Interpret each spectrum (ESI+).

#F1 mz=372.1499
strong [>50%] | 85.0285 [C4H5O2+] 97.0286 [C5H5O2+] 127.0391 [C6H7O3+] 129.0548 [C6H9O3+] 163.0391 [C9H7O3+]
medium [15-50%] | 69.0339 [C4H5O+] 81.0336 [C5H5O+] 104.1068 111.0441 [C6H7O2+] 115.0388 [C5H7O3+] 126.0549 143.0343 [C6H7O4+] 145.0494 [C6H9O4+] 157.0495 [C7H9O4+] 173.0446 [C7H9O5+ (C6H17NO6 lost)] 174.9912 175.0597 [C7H11O5+ (C6H15NO6 lost)] 193.0020
weak [<15%] | 61.0400 70.0653 71.0130 [C3H3O2+] 73.0287 [C3H5O2+] 83.0491 [C5H7O+] 87.0440 [C4H7O2+] 99.0442 [C5H7O2+] 101.0598 [C5H9O2+] 109.0287 [C6H5O2+] 113.0232 [C5H5O3+] 123.0438 [C7H7O2+] 139.0389 [C7H7O3+] 167.1516 197.0894 235.0271 241.0386 253.0373 353.0522
Assignment: The ion is C13H26NO11+. Estimated probability 1.00. tR 21 s.

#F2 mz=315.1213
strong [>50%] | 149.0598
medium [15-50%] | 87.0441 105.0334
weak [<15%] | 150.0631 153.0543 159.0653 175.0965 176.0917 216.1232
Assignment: Unassigned. tR 78 s.

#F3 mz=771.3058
strong [>50%] | 397.1471
medium [15-50%] | 398.1515
weak [<15%] | 185.0804 [C9H13O4+] 235.0937 397.0955 441.1683 501.1599 549.2447
Assignment: The ion is C34H52NaO18+. Estimated probability 0.96. tR 98 s.

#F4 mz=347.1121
strong [>50%] | 137.0597 [C8H9O2+] 209.1173
medium [15-50%] | 121.0648 [C8H9O+] 125.0597 [C7H9O2+] 147.0440 [C9H7O2+] 149.0598 [C9H9O2+ (C9H10O5 lost)] 150.0676 [C9H10O2+•] 151.0390 [C8H7O3+ (C10H12O4 lost)] 167.0705 [C9H11O3+ (C9H8O4 lost)] 175.0753 [C11H11O2+ (C7H8O5 lost)] 181.0856 [C10H13O3+ (C8H6O4 lost)] 193.0496 [C10H9O4+ (C8H10O3 lost)] 265.1431 283.1537 295.1897 299.0907 [C17H15O5+ (CH4O2 lost)]
weak [<15%] | 93.0699 [C7H9+] 95.0491 [C6H7O+] 95.0855 [C7H11+] 99.0440 [C5H7O2+] 107.0491 [C7H7O+] 109.0648 [C7H9O+] 119.0492 [C8H7O+] 123.0440 [C7H7O2+] 123.0804 125.0961 127.1117 151.0754 [C9H11O2+ (C9H8O5 lost)] 161.0596 [C10H9O2+ (C8H10O5 lost)] 162.0676 [C10H10O2+•] 181.0494 [C9H9O4+ (C9H10O3 lost)] 191.1066 [C12H15O2+ (C6H4O5 lost)] 215.1276 277.1791 313.2004 329.1013 [C18H17O6+ (H2O lost)]
Assignment: The ion is C18H19O7+. Estimated probability 0.99. tR 112 s.
Possible structures for C18H20O8 [M+H-H2O]+ (probability): 10% guaiacylglycerol-beta-vanillic acid ether, COc1cc(C(O)C(CO)Oc2ccc(C(=O)O)cc2OC)ccc1O | 90% none of these

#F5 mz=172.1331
strong [>50%] | 154.1226 [C9H16NO+ (H2O lost)]
medium [15-50%] | 56.0499 [C3H6N+ (C6H12O2 lost)] 67.0545 [C5H7+ (C4H11NO2 lost)] 69.0701 [C5H9+ (C4H9NO2 lost)] 109.1011 [C8H13+ (CH5NO2 lost)] 172.1331 [C9H18NO2+ precursor]
weak [<15%] | 55.0547 [C4H7+ (C5H11NO2 lost)] 70.0653 [C4H8N+ (C5H10O2 lost)] 71.0494 [C4H7O+ (C5H11NO lost)] 72.0446 [C3H6NO+ (C6H12O lost)] 81.0700 [C6H9+ (C3H9NO2 lost)] 83.0856 [C6H11+ (C3H7NO2 lost)] 85.0648 [C5H9O+ (C4H9NO lost)] 87.0441 91.0542 [C7H7+ (C2H11NO2 lost)] 93.0699 [C7H9+ (C2H9NO2 lost)] 95.0490 [C6H7O+ (C3H11NO lost)] 95.0854 [C7H11+ (C2H7NO2 lost)] 97.0647 [C6H9O+ (C3H9NO lost)] 99.0440 107.0855 [C8H11+ (CH7NO2 lost)] 109.0646 [C7H9O+ (C2H9NO lost)] 110.1044 111.0441 111.0803 [C7H11O+ (C2H7NO lost)] 111.1167 [C8H15+ (CH3NO2 lost)] 113.0596 119.0855 [C9H11+ (2 H2O + NH3 lost)] 125.0960 131.0855 136.1119 [C9H14N+ (2 H2O lost)] 137.0960 145.1010 153.0909 153.1272 155.1260
Assignment: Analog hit: gamma-Decalactone | CCCCCCC1CCC(=O)O1 | [M+H]+ | delta +0.9952 | +N -CH. That gives C9H17NO2 ([M+H]+). The scaffold is a hypothesis. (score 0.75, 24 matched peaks). tR 113 s.

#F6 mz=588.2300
strong [>50%] | 211.0965 [C11H15O4+]
medium [15-50%] | 86.0601 89.0597 [C4H9O2+] 181.0494 [C9H9O4+] 193.0859 [C11H13O3+] 544.3323
weak [<15%] | 68.0497 73.0288 87.0440 [C4H7O2+] 105.0698 112.0756 113.0596 131.0491 [C9H7O+] 133.0283 133.0647 [C9H9O+] 133.0859 [C6H13O3+] 137.0597 [C8H9O2+] 147.0437 151.0755 163.0753 [C10H11O2+] 165.0912 [C10H13O2+] 167.0701 [C9H11O3+] 177.1123 179.0700 [C10H11O3+] 181.0845 182.0530 194.0891 212.0997 249.1113 447.3471 545.3356
Assignment: C26H38NO14+; most likely C26H34O14 as [M+NH4]+. No structure assigned. Estimated probability 0.94. tR 116 s.

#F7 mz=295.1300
strong [>50%] | 209.1170 211.0754 [C14H11O2+ (C5H8O lost)] 237.0910 [C16H13O2+ (C3H6O lost)]
medium [15-50%] | 71.0494 [C4H7O+] 93.0698 [C7H9+] 95.0491 [C6H7O+] 95.0855 [C7H11+] 97.0647 [C6H9O+ (C13H10O2 lost)] 99.0440 [C5H7O2+ (C14H12O lost)] 107.0854 [C8H11+ (C11H8O3 lost)] 109.0648 [C7H9O+ (C12H10O2 lost)] 109.1012 [C8H13+ (C11H6O3 lost)] 121.1013 123.0802 125.0597 [C7H9O2+ (C12H10O lost)] 127.1117 149.0960 [C10H13O+ (C9H6O2 lost)] 191.1063 [C12H15O2+ (C7H4O lost)] 199.0754 [C13H11O2+ (C6H8O lost)] 235.0757 [C16H11O2+ (C3H8O lost)] 238.0945 249.0908 [C17H13O2+ (C2H6O lost)] 253.0856 [C16H13O3+ (C3H6 lost)] 277.1228 [C19H17O2+ (H2O lost)] 277.1461
weak [<15%] | 69.0337 [C4H5O+] 81.0700 [C6H9+] 99.0805 [C6H11O+ (C13H8O2 lost)] 111.0804 [C7H11O+ (C12H8O2 lost)] 121.0648 [C8H9O+ (C11H10O2 lost)] 127.0753 [C7H11O2+ (C12H8O lost)] 135.0805 [C9H11O+ (C10H8O2 lost)] 151.0757 [C9H11O2+ (C10H8O lost)] 163.1116 [C11H15O+ (C8H4O2 lost)] 219.0814 [C16H11O+ (C3H8O2 lost)] 259.1354
Assignment: C19H19O3+; most likely C19H18O3 as [M+H]+. No structure assigned. Estimated probability 0.92. tR 121 s.
Possible structures for C19H18O3 [M+H]+ (probability): 31% O=C1C=CCCc2ccc(O)c(c2)-c2cc(ccc2O)CC1 | 9% O=C1C=CCCCc2ccc(O)c(c2)-c2cc(ccc2O)C1 | 60% none of these

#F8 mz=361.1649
strong [>50%] | 143.1067 [C8H15O2+] 163.0754 [C10H11O2+ (C10H14O4 lost)] 167.0703 [C9H11O3+ (C11H14O3 lost)] 181.0497 [C9H9O4+ (C11H16O2 lost)] 181.0858 [C10H13O3+ (C10H12O3 lost)] 189.0909 [C12H13O2+ (C8H12O4 lost)]
medium [15-50%] | 59.0495 [C3H7O+] 71.0494 [C4H7O+] 93.0699 [C7H9+] 95.0491 [C6H7O+] 95.0855 [C7H11+] 99.0440 [C5H7O2+] 107.0490 [C7H7O+] 107.0855 [C8H11+] 109.0647 [C7H9O+] 109.1012 [C8H13+] 121.0648 [C8H9O+] 123.0803 125.0597 [C7H9O2+] 125.0961 137.0597 [C8H9O2+] 137.0961 [C9H13O+] 141.0909 [C8H13O2+] 151.0754 [C9H11O2+] 157.0649 [C11H9O+] 161.0598 [C10H9O2+] 161.0961 [C11H13O+] 165.0910 [C10H13O2+ (C10H12O4 lost)] 179.0703 [C10H11O3+ (C10H14O3 lost)] 183.1016 [C10H15O3+ (C10H10O3 lost)] 193.0859 [C11H13O3+ (C9H12O3 lost)] 207.0650 [C11H11O4+ (C9H14O2 lost)] 257.1169 [C16H17O3+ (C4H8O3 lost)] 285.1114 [C17H17O4+ (C3H8O2 lost)] 309.1691
weak [<15%] | 207.1012 [C12H15O3+ (C8H10O3 lost)]
Assignment: The ion is C20H25O6+. Estimated probability 1.00. tR 125 s.

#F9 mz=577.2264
strong [>50%] | 151.0390 [C8H7O3+] 577.2265 [C29H37O12+ precursor]
medium [15-50%] | 123.0440 [C7H7O2+] 293.1376 [C16H21O5+]
weak [<15%] | 85.0287 [C4H5O2+] 87.0441 [C4H7O2+] 89.0596 [C4H9O2+] 101.0600 [C5H9O2+] 125.0598 [C7H9O2+] 133.0859 [C6H13O3+] 137.0597 [C8H9O2+] 139.0390 [C7H7O3+] 147.0444 [C9H7O2+] 152.0424 153.0548 [C8H9O3+] 163.0385 [C9H7O3+] 163.1118 [C11H15O+] 165.0550 [C9H9O3+] 167.0701 [C9H11O3+] 169.0497 [C8H9O4+] 181.0496 [C9H9O4+] 189.0535 [C11H9O3+] 243.0848 [C11H15O6+] 245.0438 [C13H9O5+] 247.1319 [C15H19O3+] 267.1564 275.1276 [C16H19O4+] 285.0753 [C16H13O5+] 287.0535 [C15H11O6+] 294.1435 303.0867 [C16H15O6+] 313.0908 [C14H17O8+] 316.0607 333.1313 [C18H21O6+] 445.1843 [C24H29O8+ (C5H8O4 lost)] 447.3488
Assignment: The ion is C29H37O12+. Estimated probability 0.94. tR 130 s.

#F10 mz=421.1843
strong [>50%] | 167.0704 [C9H11O3+] 183.0653 [C9H11O4+]
medium [15-50%] | 123.0440 [C7H7O2+]
weak [<15%] | 59.0496 [C3H7O+] 83.0492 95.0490 [C6H7O+] 95.0857 97.0648 99.0442 [C5H7O2+] 107.0491 [C7H7O+] 109.0648 [C7H9O+] 123.0803 125.0600 [C7H9O2+] 125.0961 135.0804 137.0599 [C8H9O2+] 140.0469 151.0752 153.0547 [C8H9O3+] 161.0599 [C10H9O2+] 168.0739 173.0599 175.0751 179.0703 [C10H11O3+] 181.0503 181.0864 [C10H13O3+] 184.0684 189.0913 191.0706 193.0859 [C11H13O3+] 205.0861 [C12H13O3+] 219.1011 [C13H15O3+] 233.1171 [C14H17O3+ (C8H12O5 lost)] 371.1501 403.1725 421.1811 [C22H29O8+ precursor]
Assignment: C22H29O8+; most likely C22H28O8 as [M+H]+. No structure assigned. Estimated probability 0.91. tR 140 s.
Possible structures for C22H28O8 [M+H]+ (probability): 16% COc1cc(CC2COCC2Cc2cc(OC)c(O)c(OC)c2O)cc(OC)c1O (in silico) | 84% none of these

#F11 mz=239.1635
strong [>50%] | 107.0855 [C8H11+ (C6H12O3 lost)] 109.0648 [C7H9O+ (C7H14O2 lost)] 125.0960 133.1011 [C10H13+ (C4H10O3 lost)] 141.0909 [C8H13O2+ (C6H10O lost)] 193.1586 [C13H21O+ (CH2O2 lost)] 221.1536 [C14H21O2+ (H2O lost)]
medium [15-50%] | 69.0337 [C4H5O+ (C10H18O2 lost)] 71.0494 [C4H7O+ (C10H16O2 lost)] 81.0700 [C6H9+ (C8H14O3 lost)] 93.0699 [C7H9+ (C7H14O3 lost)] 95.0491 [C6H7O+ (C8H16O2 lost)] 95.0855 [C7H11+ (C7H12O3 lost)] 99.0440 [C5H7O2+ (C9H16O lost)] 99.0804 [C6H11O+ (C8H12O2 lost)] 105.0335 [C7H5O+ (C7H18O2 lost)] 105.0699 [C8H9+ (C6H14O3 lost)] 109.1011 [C8H13+ (C6H10O3 lost)] 111.0804 [C7H11O+ (C7H12O2 lost)] 119.0855 [C9H11+ (C5H12O3 lost)] 123.0804 135.0803 [C9H11O+ (C5H12O2 lost)] 137.0961 [C9H13O+ (C5H10O2 lost)] 147.1168 [C11H15+ (C3H8O3 lost)] 150.0910 151.1117 [C10H15O+ (C4H8O2 lost)] 153.0910 [C9H13O2+ (C5H10O lost)] 161.0961 [C11H13O+ (C3H10O2 lost)] 163.0753 163.1117 [C11H15O+ (C3H8O2 lost)] 175.1480 [C13H19+ (CH2O2 + H2O lost)] 193.0840 193.1224 [C12H17O2+ (C2H6O lost)] 203.1432 [C14H19O+ (2 H2O lost)] 221.1187 239.1640 [C14H23O3+ precursor]
Assignment: C14H23O3+; most likely C14H22O3 as [M+H]+. No structure assigned. Estimated probability 0.92. tR 152 s.

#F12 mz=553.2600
strong [>50%] | 181.0496 [C9H9O4+]
weak [<15%] | 81.0335 95.0491 95.0856 107.0853 109.1012 [C8H13+] 119.0854 [C9H11+] 121.1011 123.0806 125.0961 133.1009 135.1168 [C10H15+] 137.0597 137.0959 140.0468 140.0681 155.0700 175.1482 [C13H19+] 182.0531 193.1588 [C13H21O+] 199.0602 [C9H11O5+] 211.1690 [C13H23O2+] 227.1289 325.0916 [C15H17O8+] 343.1024 447.3445
Assignment: C28H41O11+; most likely C28H40O11 as [M+H]+. No structure assigned. Class: Tannins. Estimated probability 0.90. tR 165 s.
Possible structures for C28H40O11 [M+H]+ (probability): 13% COc1cc(C(=O)OCC2OC(OC(C)CCC3C(C)=CC(=O)CC3(C)C)C(O)C(O)C2O)cc(OC)c1O (in silico) | 87% none of these

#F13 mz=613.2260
strong [>50%] | 181.0496 [C9H9O4+] 191.0703 [C11H11O3+]
medium [15-50%] | 107.0491 [C7H7O+] 137.0597 [C8H9O2+] 151.0391 [C8H7O3+] 167.0703 [C9H11O3+]
weak [<15%] | 59.0496 95.0492 103.0544 [C8H7+] 125.0598 [C7H9O2+] 131.0493 [C9H7O+] 133.0648 [C9H9O+] 140.0686 147.0804 148.0518 149.0597 [C9H9O2+] 153.0548 [C8H9O3+] 161.0594 [C10H9O2+] 163.0756 [C10H11O2+] 173.0595 [C11H9O2+] 175.0751 [C11H11O2+] 182.0523 187.0749 [C12H11O2+] 192.0738 193.0859 [C11H13O3+] 195.0648 [C10H11O4+] 203.0699 [C12H11O3+] 205.0860 [C12H13O3+] 219.1008 [C13H15O3+] 233.0806 [C13H13O4+] 235.0959 [C13H15O4+] 263.0916 [C14H15O5+] 280.1402 357.1358 385.1289 [C21H21O7+] 387.1439 [C21H23O7+]
Assignment: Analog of HDPP-syringaresinol (COc1cc(C(=O)C(CO)Oc2c(OC)cc(C3OCC4C(c5cc(OC)c(O)c(OC)c5)OCC34)cc2OC)cc(OC)c1O); mass difference -30.0106, -CH2O. Formula C32H36O12, [M+H]+. The link is tentative. tR 171 s.

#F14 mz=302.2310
strong [>50%] | 127.1117 [C8H15O+ (C8H17NO3 lost)] 155.1067 [C9H15O2+ (C7H17NO2 lost)] 261.1095 267.1952 [C16H27O3+ (H2O + NH3 lost)]
medium [15-50%] | 71.0494 [C4H7O+] 95.0855 [C7H11+] 121.1011 137.0597 [C8H9O2+ (C8H23NO2 lost)] 139.1118 [C9H15O+ (C7H17NO3 lost)] 163.1118 [C11H15O+ (C5H17NO3 lost)] 181.1223 249.1848 [C16H25O2+ (2 H2O + NH3 lost)]
weak [<15%] | 81.0700 [C6H9+] 93.0700 [C7H9+] 95.0492 [C6H7O+] 97.0647 [C6H9O+] 99.0441 [C5H7O2+] 99.0805 [C6H11O+] 107.0855 [C8H11+ (C8H21NO4 lost)] 109.0648 [C7H9O+ (C9H23NO3 lost)] 109.1012 [C8H13+ (C8H19NO4 lost)] 123.0804 123.1168 [C9H15+ (C7H17NO4 lost)] 125.0961 128.1151 133.1013 [C10H13+ (C6H19NO4 lost)] 135.1168 [C10H15+ (C6H17NO4 lost)] 145.1012 [C11H13+ (C5H19NO4 lost)] 151.1119 [C10H15O+ (C6H17NO3 lost)] 156.1101 191.1430 [C13H19O+ (C3H13NO3 lost)] 209.1536 [C13H21O2+ (C3H11NO2 lost)] 225.1849 [C14H25O2+ (C2H7NO2 lost)] 231.1745 [C16H23O+ (H9NO3 lost)] 262.1129 268.1985
Assignment: C16H32NO4+; most likely C16H28O4 as [M+NH4]+. No structure assigned. Estimated probability 0.97. tR 174 s.

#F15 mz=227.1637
strong [>50%] | 71.0494 [C4H7O+ (C9H16O2 lost)] 109.1012 [C8H13+ (C5H10O3 lost)] 125.0961 167.1430 [C11H19O+ (C2H4O2 lost)]
medium [15-50%] | 67.0545 [C5H7+ (C8H16O3 lost)] 93.0699 [C7H9+ (C6H14O3 lost)] 95.0855 [C7H11+ (C6H12O3 lost)] 97.1012 [C7H13+ (C6H10O3 lost)] 99.0804 [C6H11O+ (C7H12O2 lost)] 107.0855 [C8H11+ (C5H12O3 lost)] 121.1011 123.0804 149.1325 [C11H17+ (C2H6O3 lost)] 189.1120
weak [<15%] | 55.0547 [C4H7+ (C9H16O3 lost)] 57.0339 [C3H5O+ (C10H18O2 lost)] 69.0701 [C5H9+ (C8H14O3 lost)] 79.0543 [C6H7+ (C7H16O3 lost)] 81.0700 [C6H9+ (C7H14O3 lost)] 83.0492 [C5H7O+ (C8H16O2 lost)] 83.0856 [C6H11+ (C7H12O3 lost)] 85.0648 [C5H9O+ (C8H14O2 lost)] 97.0648 [C6H9O+ (C7H14O2 lost)] 99.0440 [C5H7O2+ (C8H16O lost)] 111.0804 [C7H11O+ (C6H12O2 lost)] 123.1167 [C9H15+ (C4H8O3 lost)] 127.1117 133.1011 [C10H13+ (C3H10O3 lost)] 135.0803 151.1118 [C10H15O+ (C3H8O2 lost)] 153.0909 [C9H13O2+ (C4H10O lost)] 168.1465 171.1015 [C9H15O3+ (C4H8 lost)] 185.1535 191.1431 209.1536
Assignment: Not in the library, but it fragments like Jasmonic acid (CCC=CCC1C(=O)CCC1CC(=O)O) offset by +16.0313 = +CH4. Likely C13H22O3, observed as [M+H]+. Treat the relationship as a lead only. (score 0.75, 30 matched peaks). tR 179 s.

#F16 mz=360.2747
strong [>50%] | 59.0496 [C3H7O+] 81.0700 [C6H9+] 93.0699 [C7H9+] 95.0855 [C7H11+] 99.0440 [C5H7O2+] 107.0855 [C8H11+] 109.1012 [C8H13+] 119.0855 [C9H11+] 121.1011 123.0803 125.0961 133.1011 [C10H13+] 137.0961 [C9H13O+] 153.0910 [C9H13O2+] 155.1066 [C9H15O2+] 163.0755 [C10H11O2+ (C9H27NO3 lost)] 197.1171 [C11H17O3+ (C8H21NO2 lost)] 261.1842 [C17H25O2+ (C2H13NO3 lost)] 279.1950 [C17H27O3+ (C2H11NO2 lost)]
medium [15-50%] | 71.0494 [C4H7O+] 83.0492 [C5H7O+] 85.0648 [C5H9O+] 95.0491 [C6H7O+] 97.0648 [C6H9O+] 99.0804 [C6H11O+] 105.0698 [C8H9+] 109.0648 [C7H9O+] 111.0804 [C7H11O+] 127.0753 [C7H11O2+] 127.1116 [C8H15O+] 141.0910 [C8H13O2+] 147.1168 [C11H15+] 149.0962 [C10H13O+] 163.1118 [C11H15O+ (C8H23NO4 lost)] 179.1066 [C11H15O2+ (C8H23NO3 lost)] 307.1896
Assignment: C19H38NO5+; most likely C19H34O5 as [M+NH4]+. No structure assigned. Estimated probability 0.95. tR 187 s.

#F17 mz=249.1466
strong [>50%] | 249.1467 [C13H22NaO3+ precursor]
medium [15-50%] | 81.0699 [C6H9+ (C7H13NaO3 lost)] 93.0699 [C7H9+ (C6H13NaO3 lost)] 95.0855 [C7H11+ (C6H11NaO3 lost)] 99.0441 [C5H7O2+ (C8H15NaO lost)] 105.0699 [C8H9+ (C5H13NaO3 lost)] 107.0855 [C8H11+ (C5H11NaO3 lost)] 109.0648 [C7H9O+ (C6H13NaO2 lost)] 109.1012 [C8H13+ (C5H9NaO3 lost)] 119.0854 [C9H11+ (C4H11NaO3 lost)] 121.0648 [C8H9O+ (C5H13NaO2 lost)] 121.1012 123.0802 131.0857 [C10H11+ (C3H11NaO3 lost)] 133.1011 [C10H13+ (C3H9NaO3 lost)] 135.0805 [C9H11O+ (C4H11NaO2 lost)] 145.1014 [C11H13+ (C2H9NaO3 lost)] 147.1169 [C11H15+ (C2H7NaO3 lost)] 161.0963 [C11H13O+ (C2H9NaO2 lost)] 163.1119 [C11H15O+ (C2H7NaO2 lost)] 171.1167 [C13H15+ (H7NaO3 lost)] 189.0913 189.1273 [C13H17O+ (H5NaO2 lost)] 191.1067 231.1379
weak [<15%] | 95.0491 [C6H7O+ (C7H15NaO2 lost)] 97.0647 [C6H9O+ (C7H13NaO2 lost)] 125.0966 143.0853 [C11H11+ (C2H11NaO3 lost)] 147.0806 [C10H11O+ (C3H11NaO2 lost)] 149.0960 [C10H13O+ (C3H9NaO2 lost)] 173.0965 189.1638 213.1274 231.1025 231.1736
Assignment: The ion is C13H22NaO3+. This ion alone may not settle the call. Estimated probability 0.96. tR 192 s.

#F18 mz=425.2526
strong [>50%] | 425.2517 [C23H37O7+ precursor]
medium [15-50%] | 163.1117 [C11H15O+] 227.1277 [C12H19O4+ (C11H18O3 lost)]
weak [<15%] | 55.0547 [C4H7+] 59.0496 [C3H7O+] 71.0494 [C4H7O+] 79.0544 [C6H7+] 81.0700 [C6H9+] 83.0493 [C5H7O+] 83.0857 [C6H11+] 89.0597 [C4H9O2+] 93.0699 [C7H9+] 95.0491 [C6H7O+] 95.0855 [C7H11+] 97.1012 [C7H13+] 99.0440 [C5H7O2+] 101.0597 [C5H9O2+] 107.0855 [C8H11+] 109.0649 [C7H9O+] 109.1012 [C8H13+] 111.0804 [C7H11O+] 119.0855 [C9H11+] 121.1012 123.0803 125.0961 127.0754 [C7H11O2+] 135.0803 [C9H11O+] 135.1168 [C10H15+] 145.1012 [C11H13+] 149.0596 [C9H9O2+] 149.0961 [C10H13O+] 159.0441 [C10H7O2+] 165.0910 [C10H13O2+] 181.1222 [C11H17O2+] 209.1161 [C12H17O3+] 275.1279
Assignment: Best ion formula, uncertain: C23H37O7+. Estimated probability 0.81. tR 193 s.

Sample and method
Organism or sample type: Homo sapiens
Mass spectrometer: Q Exactive
Study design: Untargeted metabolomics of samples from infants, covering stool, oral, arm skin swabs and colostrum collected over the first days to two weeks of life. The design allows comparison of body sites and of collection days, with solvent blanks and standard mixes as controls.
Time: day 5
Material: oral cavity swab
Extract: ethanol-water (9:1)
Method: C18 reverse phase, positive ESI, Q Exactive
